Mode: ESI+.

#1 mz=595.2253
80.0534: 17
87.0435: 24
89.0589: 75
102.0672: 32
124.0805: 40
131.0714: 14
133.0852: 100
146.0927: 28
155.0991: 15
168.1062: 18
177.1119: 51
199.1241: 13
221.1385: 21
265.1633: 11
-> Ion C32H33F2N2O7+; neutral C32H32F2N2O7, RDBE 17; structure open. Elutes at 4.6 min.
Annotated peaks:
87.0435 C4H7O2+
155.0991 C5H13F2N2O+
265.1633 C12H25O6+

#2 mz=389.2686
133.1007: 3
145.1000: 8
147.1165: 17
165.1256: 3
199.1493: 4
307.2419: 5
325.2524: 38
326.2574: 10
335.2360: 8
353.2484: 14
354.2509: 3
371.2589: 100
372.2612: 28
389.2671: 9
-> The ion is C24H37O4+. Class: Steroids and steroid derivatives. Confidence 1.00. Elutes at 5.3 min.
Annotated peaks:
145.1000 C11H13+
147.1165 C11H15+
307.2419 C23H31+ (loss of CH6O4)
325.2524 C23H33O+ (loss of CH2O2 + H2O)
335.2360 C24H31O+ (loss of 3 H2O)
353.2484 C24H33O2+ (loss of 2 H2O)
371.2589 C24H35O3+ (loss of H2O)
389.2671 precursor

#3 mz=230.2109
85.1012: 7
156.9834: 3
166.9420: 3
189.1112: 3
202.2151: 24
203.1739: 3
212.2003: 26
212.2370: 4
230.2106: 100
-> C13H28NO2+; most likely C13H27NO2 as [M+H]+. No structure assigned. Confidence 0.93. Elutes at 5.3 min.
Annotated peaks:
85.1012 C6H13+
202.2151 C12H28NO+ (loss of CO)
212.2003 C13H26NO+ (loss of H2O)
230.2106 precursor

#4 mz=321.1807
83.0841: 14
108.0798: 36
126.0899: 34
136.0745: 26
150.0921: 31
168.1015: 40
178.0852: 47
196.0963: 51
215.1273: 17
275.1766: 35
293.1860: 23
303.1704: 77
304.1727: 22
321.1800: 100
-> C17H25N2O4+; most likely C17H24N2O4 as [M+H]+. No structure assigned. Confidence 0.89. Elutes at 3.7 min.
Annotated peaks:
108.0798 C7H10N+
136.0745 C8H10NO+
150.0921 C9H12NO+
168.1015 C9H14NO2+
178.0852 C10H12NO2+
196.0963 C10H14NO3+
215.1273 C11H19O4+
293.1860 C16H25N2O3+ (loss of CO)
303.1704 C17H23N2O3+ (loss of H2O)
321.1800 precursor

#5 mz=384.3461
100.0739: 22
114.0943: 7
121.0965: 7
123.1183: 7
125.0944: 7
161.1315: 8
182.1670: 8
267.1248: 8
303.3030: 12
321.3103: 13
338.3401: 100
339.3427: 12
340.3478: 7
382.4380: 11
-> The ion is C23H46NO3+. Confidence 0.98. Elutes at 7.8 min.
Annotated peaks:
161.1315 C12H17+
303.3030 C22H39+ (loss of CH7NO3)
338.3401 C22H44NO+ (loss of CH2O2)

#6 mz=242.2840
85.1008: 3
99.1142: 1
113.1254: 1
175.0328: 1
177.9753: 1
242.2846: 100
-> The ion is C16H36N+. Confidence 1.00. Elutes at 7.0 min.
Annotated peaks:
85.1008 C6H13+
242.2846 precursor

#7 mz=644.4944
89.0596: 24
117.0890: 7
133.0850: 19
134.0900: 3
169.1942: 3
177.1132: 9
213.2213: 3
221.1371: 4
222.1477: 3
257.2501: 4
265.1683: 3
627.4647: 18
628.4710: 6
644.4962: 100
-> C32H70NO11+; most likely C32H66O11 as [M+NH4]+. No structure assigned. Confidence 0.94. Elutes at 6.6 min.
Annotated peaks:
89.0596 C4H9O2+
169.1942 C12H25+
213.2213 C14H29O+
222.1477 C13H20NO2+
265.1683 C15H23NO3+•
627.4647 C32H67O11+ (loss of NH3)
644.4962 precursor
Ranked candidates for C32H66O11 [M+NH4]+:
CCCCCCCCCCCCOCCOCCOCCOCCOCCOCCOCCOCCOCCOCCO: 51%
not listed: 49%

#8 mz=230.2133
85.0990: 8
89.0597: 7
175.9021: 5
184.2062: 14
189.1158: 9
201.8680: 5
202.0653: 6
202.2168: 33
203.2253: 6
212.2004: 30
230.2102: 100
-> C13H28NO2+; most likely C13H27NO2 as [M+H]+. No structure assigned. Confidence 0.94. Elutes at 5.3 min.
Annotated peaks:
184.2062 C12H26N+ (loss of CH2O2)
202.2168 C12H28NO+ (loss of CO)
212.2004 C13H26NO+ (loss of H2O)
230.2102 precursor

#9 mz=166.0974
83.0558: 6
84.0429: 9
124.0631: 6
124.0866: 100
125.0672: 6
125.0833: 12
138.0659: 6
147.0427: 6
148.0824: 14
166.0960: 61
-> C8H12N3O+; most likely C8H11N3O as [M+H]+. No structure assigned. Confidence 0.97. Elutes at 8.7 min.
Annotated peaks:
124.0866 C6H10N3+ (loss of C2H2O)
138.0659 C6H8N3O+ (loss of C2H4)
166.0960 precursor

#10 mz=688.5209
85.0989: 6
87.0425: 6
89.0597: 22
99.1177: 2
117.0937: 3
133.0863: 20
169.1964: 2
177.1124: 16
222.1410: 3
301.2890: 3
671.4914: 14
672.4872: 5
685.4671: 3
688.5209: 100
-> The ion is C34H74NO12+. Class: Organooxygen compounds. Confidence 0.95. Elutes at 6.6 min.
Annotated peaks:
89.0597 C4H9O2+
222.1410 C17H18+•
301.2890 C22H37+
671.4914 C34H71O12+ (loss of NH3)
672.4872 C33H70NO12+ (loss of CH4)
688.5209 precursor

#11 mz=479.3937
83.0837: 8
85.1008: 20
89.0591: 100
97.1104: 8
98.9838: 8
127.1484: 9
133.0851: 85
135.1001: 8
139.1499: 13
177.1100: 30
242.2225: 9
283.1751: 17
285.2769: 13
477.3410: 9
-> C26H55O7+; most likely C26H54O7 as [M+H]+. No structure assigned. Class: Organooxygen compounds. Confidence 0.93. Elutes at 7.3 min.
Annotated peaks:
85.1008 C6H13+
127.1484 C9H19+
283.1751 C12H27O7+
285.2769 C18H37O2+
Ranked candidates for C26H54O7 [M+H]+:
3,6,9,12,15,18-Hexaoxadotriacontan-1-ol, CCCCCCCCCCCCCCOCCOCCOCCOCCOCCOCCO: 47%
not listed: 53%

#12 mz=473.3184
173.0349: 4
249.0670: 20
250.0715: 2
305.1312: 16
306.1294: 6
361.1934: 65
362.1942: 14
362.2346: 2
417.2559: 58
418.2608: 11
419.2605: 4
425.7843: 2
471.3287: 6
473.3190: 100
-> C29H46O3P+; most likely C29H45O3P as [M+H]+. No structure assigned. Class: Benzene and substituted derivatives. Confidence 0.91. Elutes at 8.4 min.
Annotated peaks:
173.0349 C7H10O3P+
249.0670 C13H14O3P+
305.1312 C17H22O3P+
361.1934 C21H30O3P+
417.2559 C25H38O3P+ (loss of C4H8)
473.3190 precursor
Ranked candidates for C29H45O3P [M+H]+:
CC(C)(C)c1ccc(OP(C)(=O)Oc2ccc(C(C)(C)C)cc2C(C)(C)C)c(C(C)(C)C)c1: 25%
bis(2,4-ditert-butylphenyl) methyl phosphite, COP(Oc1ccc(C(C)(C)C)cc1C(C)(C)C)Oc1ccc(C(C)(C)C)cc1C(C)(C)C: 14%
Cc1cc(C(C)(C)C)c(OP(O)Oc2ccc(C(C)(C)C)cc2C(C)(C)C)c(C(C)(C)C)c1: 11%
not listed: 50%

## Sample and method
Organism or sample type: Homo sapiens
MS platform: maXis
Preparation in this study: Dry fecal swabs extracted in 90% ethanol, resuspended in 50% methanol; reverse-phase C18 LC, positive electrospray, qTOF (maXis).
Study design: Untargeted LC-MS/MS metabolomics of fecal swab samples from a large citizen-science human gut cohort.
Material: feces
Clinical group: unhealthy (not otherwise specified)
Extract: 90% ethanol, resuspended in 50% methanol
Title: AmericanGut3K dataset
Tags: Fecal
